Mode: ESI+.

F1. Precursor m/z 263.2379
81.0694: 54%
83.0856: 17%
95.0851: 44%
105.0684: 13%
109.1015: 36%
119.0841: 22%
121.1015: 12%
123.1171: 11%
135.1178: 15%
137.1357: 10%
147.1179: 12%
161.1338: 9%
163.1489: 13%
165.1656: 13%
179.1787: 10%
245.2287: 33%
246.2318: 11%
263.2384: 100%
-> Composition C18H31O+; not identified further. Class: Fatty Acyls. Estimated probability 1.00. Observed at 5.5 min.
Peaks:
  m/z 263.2384 C18H31O+ precursor
  m/z 163.1489 C12H19+
  m/z 161.1338 C12H17+
  m/z 147.1179 C11H15+
  m/z 135.1178 C10H15+
  m/z 123.1171 C9H15+
  m/z 121.1015 C9H13+
  m/z 109.1015 C8H13+
  m/z 95.0851 C7H11+
  m/z 83.0856 C6H11+
  m/z 81.0694 C6H9+

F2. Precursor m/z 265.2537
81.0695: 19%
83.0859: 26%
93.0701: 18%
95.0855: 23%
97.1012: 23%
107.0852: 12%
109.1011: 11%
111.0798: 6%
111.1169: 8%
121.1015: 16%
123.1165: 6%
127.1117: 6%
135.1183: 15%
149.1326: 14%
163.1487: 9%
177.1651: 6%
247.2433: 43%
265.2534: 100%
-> Composition C18H33O+; not identified further. Estimated probability 1.00. Observed at 5.9 min.
Peaks:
  m/z 265.2534 C18H33O+ precursor
  m/z 247.2433 C18H31+ (H2O lost)
  m/z 177.1651 C13H21+ (C5H12O lost)
  m/z 163.1487 C12H19+
  m/z 149.1326 C11H17+
  m/z 127.1117 C8H15O+
  m/z 123.1165 C9H15+
  m/z 121.1015 C9H13+
  m/z 111.1169 C8H15+
  m/z 111.0798 C7H11O+
  m/z 109.1011 C8H13+
  m/z 107.0852 C8H11+
  m/z 97.1012 C7H13+
  m/z 95.0855 C7H11+
  m/z 93.0701 C7H9+
  m/z 83.0859 C6H11+
  m/z 81.0695 C6H9+

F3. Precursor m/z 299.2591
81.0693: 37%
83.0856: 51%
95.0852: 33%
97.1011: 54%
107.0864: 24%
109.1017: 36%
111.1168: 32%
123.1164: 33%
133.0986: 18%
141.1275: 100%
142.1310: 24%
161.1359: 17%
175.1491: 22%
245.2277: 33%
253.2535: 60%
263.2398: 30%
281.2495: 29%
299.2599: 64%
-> Composition C18H35O3+; not identified further. Estimated probability 1.00. Observed at 6.1 min.
Peaks:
  m/z 299.2599 C18H35O3+ precursor
  m/z 281.2495 C18H33O2+ (H2O lost)
  m/z 253.2535 C17H33O+ (CH2O2 lost)
  m/z 245.2277 C18H29+ (3 H2O lost)
  m/z 141.1275 C9H17O+
  m/z 123.1164 C9H15+
  m/z 111.1168 C8H15+
  m/z 109.1017 C8H13+
  m/z 107.0864 C8H11+
  m/z 97.1011 C7H13+
  m/z 95.0852 C7H11+
  m/z 83.0856 C6H11+
  m/z 81.0693 C6H9+

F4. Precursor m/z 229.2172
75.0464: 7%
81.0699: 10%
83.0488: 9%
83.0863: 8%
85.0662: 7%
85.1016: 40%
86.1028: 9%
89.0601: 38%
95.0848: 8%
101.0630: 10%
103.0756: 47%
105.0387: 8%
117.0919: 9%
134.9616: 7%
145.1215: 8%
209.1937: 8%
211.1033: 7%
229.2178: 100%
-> Composition C14H29O2+; not identified further. Class: Fatty Acyls. Estimated probability 1.00. Observed at 6.4 min.
Peaks:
  m/z 229.2178 C14H29O2+ precursor
  m/z 117.0919 C6H13O2+
  m/z 103.0756 C5H11O2+
  m/z 85.1016 C6H13+
  m/z 83.0863 C6H11+
  m/z 83.0488 C5H7O+
  m/z 81.0699 C6H9+
Possible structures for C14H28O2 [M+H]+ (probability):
  Ethyl dodecanoate, CCCCCCCCCCCC(=O)OCC: 0.20
  Myristic acid, CCCCCCCCCCCCCC(=O)O: 0.06
  Dodecyl acetate, CCCCCCCCCCCCOC(C)=O: 0.06
  none of these: 0.68

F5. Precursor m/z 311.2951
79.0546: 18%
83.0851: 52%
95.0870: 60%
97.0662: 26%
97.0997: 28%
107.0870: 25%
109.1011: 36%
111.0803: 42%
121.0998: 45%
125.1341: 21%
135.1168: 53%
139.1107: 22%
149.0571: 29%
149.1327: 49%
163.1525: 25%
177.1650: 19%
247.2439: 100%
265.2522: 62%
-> Ion C20H39O2+, likely [M+H]+ of C20H38O2; structure open. Class: Fatty Acyls. Estimated probability 0.92. Observed at 7.2 min.
Peaks:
  m/z 265.2522 C18H33O+ (C2H6O lost)
  m/z 247.2439 C18H31+ (C2H8O2 lost)
  m/z 149.1327 C11H17+
  m/z 135.1168 C10H15+
  m/z 111.0803 C7H11O+
  m/z 109.1011 C8H13+
  m/z 83.0851 C6H11+
  m/z 79.0546 C6H7+

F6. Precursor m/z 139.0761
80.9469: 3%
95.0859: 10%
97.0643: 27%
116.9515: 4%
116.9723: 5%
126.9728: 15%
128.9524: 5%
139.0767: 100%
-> Ion C8H11O2+, likely [M+H]+ of C8H10O2; structure open. Estimated probability 0.96. Observed at 8.6 min.
Peaks:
  m/z 139.0767 C8H11O2+ precursor
  m/z 97.0643 C6H9O+ (C2H2O lost)
  m/z 95.0859 C7H11+ (CO2 lost)
Possible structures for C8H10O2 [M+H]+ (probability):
  3-Acetyl-2,5-dimethylfuran, CC(=O)c1cc(C)oc1C: 0.46
  [(3Z)-hexa-1,3,5-trien-2-yl] acetate, C=CC=CC(=C)OC(C)=O: 0.05
  2-ethenylbuta-1,3-dienyl acetate, C=CC(C=C)=COC(C)=O: 0.04
  none of these: 0.45

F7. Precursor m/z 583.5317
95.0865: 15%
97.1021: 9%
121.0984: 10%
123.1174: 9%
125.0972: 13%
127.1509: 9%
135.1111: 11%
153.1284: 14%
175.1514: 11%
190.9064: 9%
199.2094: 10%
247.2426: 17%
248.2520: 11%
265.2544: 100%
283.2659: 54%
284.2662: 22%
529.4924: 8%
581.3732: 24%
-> Composition C36H71O5+; not identified further. Estimated probability 0.97. Observed at 9.5 min.
Peaks:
  m/z 265.2544 C18H33O+
  m/z 247.2426 C18H31+
  m/z 153.1284 C10H17O+
  m/z 125.0972 C8H13O+
  m/z 123.1174 C9H15+
  m/z 97.1021 C7H13+
  m/z 95.0865 C7H11+
Possible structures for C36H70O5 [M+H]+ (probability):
  12-(7-hydroxyoctadecanoyloxy)octadecanoic acid, CCCCCCCCCCCC(O)CCCCCC(=O)OC(CCCCCC)CCCCCCCCCCC(=O)O: 0.06
  12-(12-hydroxyoctadecanoyloxy)octadecanoic acid, CCCCCCC(O)CCCCCCCCCCC(=O)OC(CCCCCC)CCCCCCCCCCC(=O)O: 0.06
  none of these: 0.88

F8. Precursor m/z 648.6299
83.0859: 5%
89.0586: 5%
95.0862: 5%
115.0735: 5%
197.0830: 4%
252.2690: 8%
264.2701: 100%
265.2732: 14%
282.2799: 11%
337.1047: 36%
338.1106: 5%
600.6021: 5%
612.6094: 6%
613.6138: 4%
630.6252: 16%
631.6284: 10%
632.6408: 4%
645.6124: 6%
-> Level 3: Cer 18:1;O2/24:1 | C42H81NO3 | [M+H]+. Observed at 9.5 min.
Peaks:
  m/z 612.6094 C42H78NO+ (2 H2O lost)
  m/z 282.2799 C18H36NO+
  m/z 264.2701 C18H34N+
  m/z 252.2690 C17H34N+
  m/z 95.0862 C7H11+
  m/z 83.0859 C6H11+

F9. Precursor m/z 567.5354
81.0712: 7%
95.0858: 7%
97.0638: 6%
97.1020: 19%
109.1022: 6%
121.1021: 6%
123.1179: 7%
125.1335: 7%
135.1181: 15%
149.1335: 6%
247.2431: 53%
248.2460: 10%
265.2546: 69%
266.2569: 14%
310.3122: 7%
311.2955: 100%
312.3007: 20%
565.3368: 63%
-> Composition C36H71O4+; not identified further. Estimated probability 0.97. Observed at 9.9 min.
Peaks:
  m/z 311.2955 C20H39O2+
  m/z 265.2546 C18H33O+
  m/z 247.2431 C18H31+
  m/z 149.1335 C11H17+
  m/z 135.1181 C10H15+
  m/z 125.1335 C9H17+
  m/z 123.1179 C9H15+
  m/z 121.1021 C9H13+
  m/z 109.1022 C8H13+
  m/z 97.1020 C7H13+
  m/z 95.0858 C7H11+

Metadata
Organism: Homo sapiens
Mass spectrometer: maXis
Study design: Fecal metabolomics of infants, comparing those who responded to rotavirus vaccine with those who did not. Stool extracts were profiled by untargeted LC-MS/MS alongside blanks and pooled QC samples.
Cesarean delivery: No
Extract: 90% ethanol
Material: stool
Clinical group: rotavirus vaccine non-responder
Treatment: antibiotic use: <1 month
Data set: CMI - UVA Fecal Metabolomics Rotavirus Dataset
